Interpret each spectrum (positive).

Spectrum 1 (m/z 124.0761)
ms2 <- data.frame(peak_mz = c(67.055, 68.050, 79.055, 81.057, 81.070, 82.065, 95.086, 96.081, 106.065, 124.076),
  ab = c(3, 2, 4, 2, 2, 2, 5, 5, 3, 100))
Ion formula C7H10NO+; adduct and structure open. Elutes at 99 s.
Peak assignments: 67.055 = C5H7+ (C2H3NO lost); 68.050 = C4H6N+ (C3H4O lost); 79.055 = C6H7+ (CH3NO lost); 81.070 = C6H9+ (HNCO lost); 82.065 = C5H8N+ (C2H2O lost); 96.081 = C6H10N+ (CO lost); 106.065 = C7H8N+ (H2O lost); 124.076 = C7H10NO+ (precursor)

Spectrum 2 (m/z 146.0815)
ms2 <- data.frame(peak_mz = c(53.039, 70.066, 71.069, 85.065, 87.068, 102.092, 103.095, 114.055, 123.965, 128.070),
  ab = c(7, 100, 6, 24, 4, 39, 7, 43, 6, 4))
Unknown. Elutes at 78 s.

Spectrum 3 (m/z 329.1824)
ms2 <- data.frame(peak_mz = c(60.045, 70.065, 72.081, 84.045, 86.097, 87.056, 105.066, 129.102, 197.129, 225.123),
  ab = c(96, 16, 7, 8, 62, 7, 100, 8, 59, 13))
C14H25N4O5+; most likely C14H24N4O5 as [M+H]+. No structure assigned. Elutes at 70 s.
Chance of each structure for C14H24N4O5 [M+H]+: CC(C)CC(NC(=O)C1CCC(=O)N1)C(=O)NC(CO)C(N)=O (in silico) (0.10); not listed (0.90)
Peak assignments: 60.045 = C2H6NO+; 70.065 = C4H8N+; 72.081 = C4H10N+; 84.045 = C4H6NO+; 86.097 = C5H12N+; 87.056 = C3H7N2O+; 105.066 = C3H9N2O2+; 129.102 = C6H13N2O+; 197.129 = C10H17N2O2+; 225.123 = C11H17N2O3+

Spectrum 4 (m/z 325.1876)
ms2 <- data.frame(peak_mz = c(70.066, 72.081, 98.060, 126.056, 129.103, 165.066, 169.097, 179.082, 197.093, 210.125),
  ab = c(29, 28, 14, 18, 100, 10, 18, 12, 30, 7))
C15H25N4O4+; most likely C15H24N4O4 as [M+H]+. No structure assigned. Class: Carboxylic acids and derivatives. Elutes at 108 s.
Chance of each structure for C15H24N4O4 [M+H]+: CC(NC(=O)C1CCCN1C=O)C(=O)NCC(=O)N1CCCC1 (in silico) (0.16); not listed (0.84)
Peak assignments: 70.066 = C4H8N+; 72.081 = C4H10N+; 98.060 = C5H8NO+; 126.056 = C6H8NO2+; 129.103 = C6H13N2O+; 165.066 = C8H9N2O2+; 169.097 = C8H13N2O2+; 179.082 = C9H11N2O2+; 197.093 = C9H13N2O3+; 210.125 = C10H16N3O2+

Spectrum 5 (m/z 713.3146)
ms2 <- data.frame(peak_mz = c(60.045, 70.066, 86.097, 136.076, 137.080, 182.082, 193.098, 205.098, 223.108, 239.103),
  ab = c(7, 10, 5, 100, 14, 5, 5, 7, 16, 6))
Ion formula C34H45N6O11+; adduct and structure open. Class: Polypeptides. Elutes at 175 s.
Peak assignments: 60.045 = C2H6NO+; 70.066 = C4H8N+; 86.097 = C5H12N+; 136.076 = C8H10NO+; 182.082 = C9H12NO3+; 193.098 = C10H13N2O2+; 205.098 = C11H13N2O2+; 223.108 = C11H15N2O3+; 239.103 = C11H15N2O4+

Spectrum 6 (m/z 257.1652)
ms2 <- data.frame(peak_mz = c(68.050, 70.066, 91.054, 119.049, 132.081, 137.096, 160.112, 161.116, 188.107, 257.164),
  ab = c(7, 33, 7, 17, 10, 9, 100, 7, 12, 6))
Ion formula C16H21N2O+; adduct and structure open. Elutes at 188 s.
Peak assignments: 68.050 = C4H6N+; 70.066 = C4H8N+; 91.054 = C7H7+; 119.049 = C8H7O+; 132.081 = C9H10N+; 137.096 = C9H13O+; 160.112 = C11H14N+ (C5H7NO lost); 188.107 = C12H14NO+ (C4H7N lost); 257.164 = C16H21N2O+ (precursor)

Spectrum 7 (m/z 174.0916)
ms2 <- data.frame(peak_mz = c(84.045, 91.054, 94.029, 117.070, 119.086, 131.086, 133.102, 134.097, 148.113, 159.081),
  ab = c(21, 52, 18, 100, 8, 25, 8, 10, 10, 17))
Ion formula C11H12NO+; adduct and structure open. Elutes at 193 s.
Peak assignments: 84.045 = C4H6NO+ (C7H6 lost); 91.054 = C7H7+ (C4H5NO lost); 94.029 = C5H4NO+ (C6H8 lost); 117.070 = C9H9+ (C2H3NO lost); 119.086 = C9H11+ (C2HNO lost); 131.086 = C10H11+ (HNCO lost)

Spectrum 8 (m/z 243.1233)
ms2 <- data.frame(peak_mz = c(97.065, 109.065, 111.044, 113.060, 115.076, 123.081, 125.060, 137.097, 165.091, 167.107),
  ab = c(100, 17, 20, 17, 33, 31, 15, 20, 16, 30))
C12H19O5+; most likely C12H18O5 as [M+H]+. No structure assigned. Elutes at 157 s.
Peak assignments: 97.065 = C6H9O+; 109.065 = C7H9O+; 111.044 = C6H7O2+; 113.060 = C6H9O2+; 115.076 = C6H11O2+; 123.081 = C8H11O+; 125.060 = C7H9O2+; 137.097 = C9H13O+; 165.091 = C10H13O2+ (C2H6O3 lost); 167.107 = C10H15O2+ (C2H4O3 lost)

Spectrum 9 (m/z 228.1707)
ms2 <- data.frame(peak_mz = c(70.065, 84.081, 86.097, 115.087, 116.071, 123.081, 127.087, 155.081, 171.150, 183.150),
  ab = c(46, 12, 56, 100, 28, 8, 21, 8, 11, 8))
Ion formula C11H22N3O2+; adduct and structure open. Elutes at 67 s.
Peak assignments: 70.065 = C4H8N+; 84.081 = C5H10N+; 86.097 = C5H12N+; 115.087 = C5H11N2O+; 116.071 = C5H10NO2+; 123.081 = C8H11O+; 127.087 = C6H11N2O+; 155.081 = C7H11N2O2+ (C4H11N lost); 171.150 = C9H19N2O+ (C2H3NO lost); 183.150 = C10H19N2O+ (CH3NO lost)

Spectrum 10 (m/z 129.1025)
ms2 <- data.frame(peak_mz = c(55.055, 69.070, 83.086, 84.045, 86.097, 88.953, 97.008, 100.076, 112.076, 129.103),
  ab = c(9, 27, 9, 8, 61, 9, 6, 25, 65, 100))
Ion formula C6H13N2O+; adduct and structure open. Elutes at 70 s.
Peak assignments: 55.055 = C4H7+ (C2H6N2O lost); 69.070 = C5H9+ (CH4N2O lost); 84.045 = C4H6NO+ (C2H7N lost); 86.097 = C5H12N+ (HNCO lost); 100.076 = C5H10NO+ (CH3N lost); 112.076 = C6H10NO+ (NH3 lost); 129.103 = C6H13N2O+ (precursor)

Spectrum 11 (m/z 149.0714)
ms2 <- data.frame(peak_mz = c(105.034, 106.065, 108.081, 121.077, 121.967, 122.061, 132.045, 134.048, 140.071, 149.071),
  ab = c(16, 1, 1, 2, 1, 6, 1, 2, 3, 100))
C8H9N2O+; most likely C8H8N2O as [M+H]+. No structure assigned. Elutes at 122 s.
Peak assignments: 105.034 = C7H5O+ (CH4N2 lost); 106.065 = C7H8N+ (HNCO lost); 121.077 = C7H9N2+ (CO lost); 122.061 = C7H8NO+ (HCN lost); 132.045 = C8H6NO+ (NH3 lost); 134.048 = C7H6N2O+•; 149.071 = C8H9N2O+ (precursor)

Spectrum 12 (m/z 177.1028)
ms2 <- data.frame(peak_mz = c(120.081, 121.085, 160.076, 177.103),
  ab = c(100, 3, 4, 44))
C10H13N2O+; most likely C10H12N2O as [M+H]+. No structure assigned. Elutes at 125 s.
Peak assignments: 120.081 = C8H10N+ (C2H3NO lost); 160.076 = C10H10NO+ (NH3 lost); 177.103 = C10H13N2O+ (precursor)

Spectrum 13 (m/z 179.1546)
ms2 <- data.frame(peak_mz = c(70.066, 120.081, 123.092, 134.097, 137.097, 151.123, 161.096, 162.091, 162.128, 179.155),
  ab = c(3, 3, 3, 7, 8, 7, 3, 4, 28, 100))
C11H19N2+; most likely C11H18N2 as [M+H]+. No structure assigned. Elutes at 157 s.
Peak assignments: 70.066 = C4H8N+; 120.081 = C8H10N+ (C3H9N lost); 123.092 = C7H11N2+ (C4H8 lost); 134.097 = C9H12N+ (C2H7N lost); 151.123 = C9H15N2+ (C2H4 lost); 162.128 = C11H16N+ (NH3 lost); 179.155 = C11H19N2+ (precursor)

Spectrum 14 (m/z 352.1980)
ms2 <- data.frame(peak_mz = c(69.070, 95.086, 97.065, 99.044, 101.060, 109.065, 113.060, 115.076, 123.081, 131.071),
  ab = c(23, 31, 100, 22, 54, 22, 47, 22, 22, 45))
C15H30NO8+; most likely C15H26O8 as [M+NH4]+. No structure assigned. Elutes at 171 s.
Peak assignments: 69.070 = C5H9+; 95.086 = C7H11+; 97.065 = C6H9O+; 99.044 = C5H7O2+; 101.060 = C5H9O2+; 109.065 = C7H9O+; 113.060 = C6H9O2+; 115.076 = C6H11O2+; 123.081 = C8H11O+; 131.071 = C6H11O3+

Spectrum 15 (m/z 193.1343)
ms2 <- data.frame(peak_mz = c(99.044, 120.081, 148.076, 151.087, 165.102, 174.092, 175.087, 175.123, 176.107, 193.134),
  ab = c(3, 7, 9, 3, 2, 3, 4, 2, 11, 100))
Tentative composition C11H17N2O+. Elutes at 118 s.
Peak assignments: 120.081 = C8H10N+ (C3H7NO lost); 148.076 = C9H10NO+ (C2H7N lost); 151.087 = C8H11N2O+ (C3H6 lost); 165.102 = C9H13N2O+ (C2H4 lost); 175.123 = C11H15N2+ (H2O lost); 176.107 = C11H14NO+ (NH3 lost); 193.134 = C11H17N2O+ (precursor)

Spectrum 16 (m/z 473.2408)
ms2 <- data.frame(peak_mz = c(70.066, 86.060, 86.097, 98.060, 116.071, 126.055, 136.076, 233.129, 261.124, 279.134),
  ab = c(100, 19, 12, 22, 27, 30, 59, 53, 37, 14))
C24H33N4O6+; most likely C24H32N4O6 as [M+H]+. No structure assigned. Class: Polypeptides. Elutes at 131 s.
Chance of each structure for C24H32N4O6 [M+H]+: O=C(O)C1CCCN1C(=O)C(Cc1ccc(O)cc1)NC(=O)C1CCCN1C(=O)C1CCCN1 (in silico) (0.23); not listed (0.77)
Peak assignments: 70.066 = C4H8N+; 86.060 = C4H8NO+; 86.097 = C5H12N+; 98.060 = C5H8NO+; 116.071 = C5H10NO2+; 126.055 = C6H8NO2+; 136.076 = C8H10NO+; 233.129 = C13H17N2O2+; 261.124 = C14H17N2O3+; 279.134 = C14H19N2O4+

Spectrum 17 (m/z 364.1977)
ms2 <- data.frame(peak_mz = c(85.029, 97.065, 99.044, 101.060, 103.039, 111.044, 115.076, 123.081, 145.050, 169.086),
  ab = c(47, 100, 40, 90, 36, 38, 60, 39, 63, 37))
Ion formula C16H30NO8+; adduct and structure open. This ion alone may not settle the call. Elutes at 169 s.
Peak assignments: 85.029 = C4H5O2+; 97.065 = C6H9O+; 99.044 = C5H7O2+; 101.060 = C5H9O2+; 103.039 = C4H7O3+; 111.044 = C6H7O2+; 115.076 = C6H11O2+; 123.081 = C8H11O+; 145.050 = C6H9O4+; 169.086 = C9H13O3+

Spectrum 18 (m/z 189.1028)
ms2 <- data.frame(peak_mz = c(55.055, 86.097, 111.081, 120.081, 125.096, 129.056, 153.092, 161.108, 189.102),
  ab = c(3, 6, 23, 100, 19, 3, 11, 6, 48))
Tentative composition C11H13N2O+. Elutes at 80 s.
Peak assignments: 111.081 = C7H11O+ (C4H2N2 lost); 120.081 = C8H10N+ (C3H3NO lost); 161.108 = C10H13N2+ (CO lost); 189.102 = C11H13N2O+ (precursor)

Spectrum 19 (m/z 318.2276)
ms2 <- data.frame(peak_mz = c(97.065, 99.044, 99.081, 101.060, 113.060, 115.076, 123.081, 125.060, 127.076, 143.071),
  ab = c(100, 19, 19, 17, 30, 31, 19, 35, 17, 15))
Ion formula C16H32NO5+; adduct and structure open. Elutes at 195 s.
Peak assignments: 97.065 = C6H9O+; 99.044 = C5H7O2+; 99.081 = C6H11O+; 101.060 = C5H9O2+; 113.060 = C6H9O2+; 115.076 = C6H11O2+; 123.081 = C8H11O+; 125.060 = C7H9O2+; 127.076 = C7H11O2+; 143.071 = C7H11O3+

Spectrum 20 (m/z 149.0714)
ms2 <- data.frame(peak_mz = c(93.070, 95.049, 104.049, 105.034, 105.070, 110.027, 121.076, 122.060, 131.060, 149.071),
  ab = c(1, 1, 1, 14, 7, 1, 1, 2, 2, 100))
C8H9N2O+; most likely C8H8N2O as [M+H]+. No structure assigned. Elutes at 154 s.
Peak assignments: 93.070 = C7H9+ (CN2O lost); 95.049 = C6H7O+ (C2H2N2 lost); 104.049 = C7H6N+ (CH3NO lost); 105.034 = C7H5O+ (CH4N2 lost); 121.076 = C7H9N2+ (CO lost); 122.060 = C7H8NO+ (HCN lost); 131.060 = C8H7N2+ (H2O lost); 149.071 = C8H9N2O+ (precursor)

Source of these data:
Organism or sample type: Homo sapiens
Acquired on: Q Exactive
Study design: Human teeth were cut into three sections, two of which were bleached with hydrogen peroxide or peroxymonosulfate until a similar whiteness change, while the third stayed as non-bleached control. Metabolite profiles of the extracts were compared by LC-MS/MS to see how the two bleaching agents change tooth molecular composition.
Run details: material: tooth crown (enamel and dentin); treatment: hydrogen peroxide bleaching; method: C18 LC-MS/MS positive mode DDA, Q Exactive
Project: phase 3 300 human teeth samples
